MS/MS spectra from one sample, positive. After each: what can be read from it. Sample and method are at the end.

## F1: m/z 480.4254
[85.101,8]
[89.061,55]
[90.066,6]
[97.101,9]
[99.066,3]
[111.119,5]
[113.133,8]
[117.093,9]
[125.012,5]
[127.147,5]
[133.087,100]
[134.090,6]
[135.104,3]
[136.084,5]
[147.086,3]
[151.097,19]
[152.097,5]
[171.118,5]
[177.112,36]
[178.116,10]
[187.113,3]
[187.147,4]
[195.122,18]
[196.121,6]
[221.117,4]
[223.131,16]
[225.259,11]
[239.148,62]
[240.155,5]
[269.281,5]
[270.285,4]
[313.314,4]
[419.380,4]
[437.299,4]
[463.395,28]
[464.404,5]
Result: Peaks explained: 239.148 C10H23O6+, 151.097 C6H15O4+. Likely formula C26H54O6 ([M+NH4]+, ion C26H58NO6+). Class: Organooxygen compounds. Estimated probability 0.91. tR 474 s.
Ranked candidates for C26H54O6 [M+NH4]+: 2-[2-[2-[2-(2-hexadecoxyethoxy)ethoxy]ethoxy]ethoxy]ethanol, CCCCCCCCCCCCCCCCOCCOCCOCCOCCOCCO, p=0.52; something else, p=0.48

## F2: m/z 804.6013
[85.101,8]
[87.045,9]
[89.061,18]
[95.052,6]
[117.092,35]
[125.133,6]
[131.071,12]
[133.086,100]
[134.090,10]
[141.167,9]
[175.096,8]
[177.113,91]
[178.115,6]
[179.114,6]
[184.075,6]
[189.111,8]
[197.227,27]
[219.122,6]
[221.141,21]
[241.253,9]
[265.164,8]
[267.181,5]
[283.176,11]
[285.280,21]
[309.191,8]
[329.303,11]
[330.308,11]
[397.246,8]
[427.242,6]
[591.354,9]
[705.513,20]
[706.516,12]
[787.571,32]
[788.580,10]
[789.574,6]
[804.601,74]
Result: Composition C40H86NO14+; not identified further. Class: Organooxygen compounds. Estimated probability 0.95. tR 426 s.

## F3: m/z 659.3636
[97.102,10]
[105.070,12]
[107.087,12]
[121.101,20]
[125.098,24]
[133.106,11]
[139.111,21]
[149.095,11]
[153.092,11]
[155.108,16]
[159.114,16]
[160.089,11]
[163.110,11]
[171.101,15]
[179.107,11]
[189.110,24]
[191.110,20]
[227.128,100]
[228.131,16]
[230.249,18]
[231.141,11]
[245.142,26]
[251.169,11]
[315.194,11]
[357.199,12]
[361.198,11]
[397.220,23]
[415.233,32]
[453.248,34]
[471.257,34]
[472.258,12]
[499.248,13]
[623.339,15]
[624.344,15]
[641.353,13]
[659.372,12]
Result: Fragment formulas: 624.344 C33H44F2N7O3+, 230.249 C14H32NO+, 227.128 C13H15N4+, 191.110 C7H13F2N4+, 159.114 C7H15N2O2+, 121.101 C9H13+. Formula only (level 4): C33H45F3N8O3, [M+H]+. tR 313 s.

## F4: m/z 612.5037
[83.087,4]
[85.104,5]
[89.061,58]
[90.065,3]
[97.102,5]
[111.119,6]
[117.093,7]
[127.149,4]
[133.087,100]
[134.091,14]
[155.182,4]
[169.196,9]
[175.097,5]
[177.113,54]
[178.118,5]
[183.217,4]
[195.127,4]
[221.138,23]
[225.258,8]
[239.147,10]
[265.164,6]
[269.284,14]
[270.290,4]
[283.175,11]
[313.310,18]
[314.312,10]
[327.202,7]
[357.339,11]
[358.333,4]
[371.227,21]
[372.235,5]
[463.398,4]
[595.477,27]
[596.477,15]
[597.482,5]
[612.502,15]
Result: Likely formula C32H66O9 ([M+NH4]+, ion C32H70NO9+). Class: Organooxygen compounds. Estimated probability 0.96. tR 469 s.
Ranked candidates for C32H66O9 [M+NH4]+: CCCCCCCCCCCCCCCCOCCOCCOCCOCCOCCOCCOCCOCCO, p=0.48; something else, p=0.52

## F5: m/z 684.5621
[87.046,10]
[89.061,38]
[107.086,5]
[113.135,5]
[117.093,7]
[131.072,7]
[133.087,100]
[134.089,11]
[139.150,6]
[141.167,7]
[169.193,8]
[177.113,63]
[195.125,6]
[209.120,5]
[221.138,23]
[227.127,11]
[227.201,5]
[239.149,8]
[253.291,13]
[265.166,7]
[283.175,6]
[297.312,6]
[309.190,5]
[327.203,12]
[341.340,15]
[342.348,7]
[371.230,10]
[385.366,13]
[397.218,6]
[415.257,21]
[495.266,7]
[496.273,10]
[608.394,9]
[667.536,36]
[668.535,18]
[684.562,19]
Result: Likely formula C36H74O10 ([M+NH4]+, ion C36H78NO10+). Class: Organooxygen compounds. Estimated probability 0.95. tR 502 s.
Ranked candidates for C36H74O10 [M+NH4]+: CCCCCCCCCCCCCCCCCCOCCOCCOCCOCCOCCOCCOCCOCCOCCO, p=0.50; something else, p=0.50

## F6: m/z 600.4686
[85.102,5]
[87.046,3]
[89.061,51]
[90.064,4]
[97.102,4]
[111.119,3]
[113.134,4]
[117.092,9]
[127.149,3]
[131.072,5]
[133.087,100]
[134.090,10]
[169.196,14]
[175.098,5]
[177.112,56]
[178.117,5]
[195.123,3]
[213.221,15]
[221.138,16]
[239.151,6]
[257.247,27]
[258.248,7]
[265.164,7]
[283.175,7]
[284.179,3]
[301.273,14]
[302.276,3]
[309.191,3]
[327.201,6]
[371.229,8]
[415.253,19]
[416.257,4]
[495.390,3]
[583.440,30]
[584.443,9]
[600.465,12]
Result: Formula C30H62O10, ion [M+NH4]+. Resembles Polidocanol (CCCCCCCCCCCCOCCOCCOCCOCCOCCOCCOCCOCCOCCO) but not peak for peak; possibly an isomer. Branching and double-bond position are not determined by this spectrum. Belongs to Organic oxygen compounds / Organooxygen compounds. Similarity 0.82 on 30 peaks. tR 392 s.

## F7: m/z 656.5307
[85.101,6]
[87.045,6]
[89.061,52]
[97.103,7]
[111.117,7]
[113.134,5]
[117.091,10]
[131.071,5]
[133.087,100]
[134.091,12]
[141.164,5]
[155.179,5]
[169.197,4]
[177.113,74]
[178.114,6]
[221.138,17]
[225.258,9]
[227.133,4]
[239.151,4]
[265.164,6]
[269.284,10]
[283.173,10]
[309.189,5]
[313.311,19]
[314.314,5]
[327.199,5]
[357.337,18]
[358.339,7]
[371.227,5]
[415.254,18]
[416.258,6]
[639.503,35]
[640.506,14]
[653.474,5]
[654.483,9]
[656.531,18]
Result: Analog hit: Polidocanol | CCCCCCCCCCCCOCCOCCOCCOCCOCCOCCOCCOCCOCCO | [M+NH4]+ | delta +56.0626 | +C4H8. So [M+NH4]+ of C34H70O10. Reads as C4H8 more (longer chain). The link is tentative. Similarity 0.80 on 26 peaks. tR 469 s.

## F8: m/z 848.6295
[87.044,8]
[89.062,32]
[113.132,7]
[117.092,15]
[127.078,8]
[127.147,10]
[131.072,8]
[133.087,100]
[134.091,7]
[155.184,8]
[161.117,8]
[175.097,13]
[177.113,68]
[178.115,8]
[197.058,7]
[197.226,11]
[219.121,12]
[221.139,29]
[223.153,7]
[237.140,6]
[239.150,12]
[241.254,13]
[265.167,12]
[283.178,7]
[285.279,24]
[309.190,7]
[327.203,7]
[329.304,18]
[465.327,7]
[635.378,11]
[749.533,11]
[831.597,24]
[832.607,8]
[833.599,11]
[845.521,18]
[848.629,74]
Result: Fragments: 285.279 C18H37O2+, 221.139 C10H21O5+. Likely formula C42H86O15 ([M+NH4]+, ion C42H90NO15+). Class: Organooxygen compounds. Estimated probability 0.93. tR 426 s.
Ranked candidates for C42H86O15 [M+NH4]+: CCCCCCCCCCCCCCOCCOCCOCCOCCOCCOCCOCCOCCOCCOCCOCCOCCOCCOCCO, p=0.38; something else, p=0.62

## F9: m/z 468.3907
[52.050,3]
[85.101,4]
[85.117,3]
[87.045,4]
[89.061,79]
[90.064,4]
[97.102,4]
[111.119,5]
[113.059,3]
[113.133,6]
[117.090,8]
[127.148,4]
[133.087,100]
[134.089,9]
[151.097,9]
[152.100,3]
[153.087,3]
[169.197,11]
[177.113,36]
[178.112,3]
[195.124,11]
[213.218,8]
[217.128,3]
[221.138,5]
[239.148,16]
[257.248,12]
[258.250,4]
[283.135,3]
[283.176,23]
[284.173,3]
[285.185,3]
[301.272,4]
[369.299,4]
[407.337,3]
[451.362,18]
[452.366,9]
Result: Peaks explained: 451.362 C24H51O7+, 283.176 C12H27O7+. Likely formula C24H50O7 ([M+NH4]+, ion C24H54NO7+). Class: Organooxygen compounds. Estimated probability 0.97. tR 396 s.
Ranked candidates for C24H50O7 [M+NH4]+: Hexaethylene glycol monododecyl ether, CCCCCCCCCCCCOCCOCCOCCOCCOCCOCCO, p=0.49; CCCCCCC(C)CCCCOCCOCCOCCOCCOCCOCCO (in silico), p=0.03; something else, p=0.48

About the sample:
Organism: Homo sapiens
Mass spectrometer: maXis
Preparation in this study: Skin sampled with 50% ethanol-soaked cotton swabs, extracted with 100% methanol, internal standards sulfamethizole and sulfachloropyridazine; reverse-phase C18 LC-MS, ESI positive, maXis Impact HD.
This injection: extract: methanol 100%; clinical group: transplant recipients, chronic illness; side: Left; time: clinic visit; material: hand skin swab; method: reverse phase C18, ESI positive, maXis Impact HD; treatment: immunosuppressant therapy after organ transplant
Dataset: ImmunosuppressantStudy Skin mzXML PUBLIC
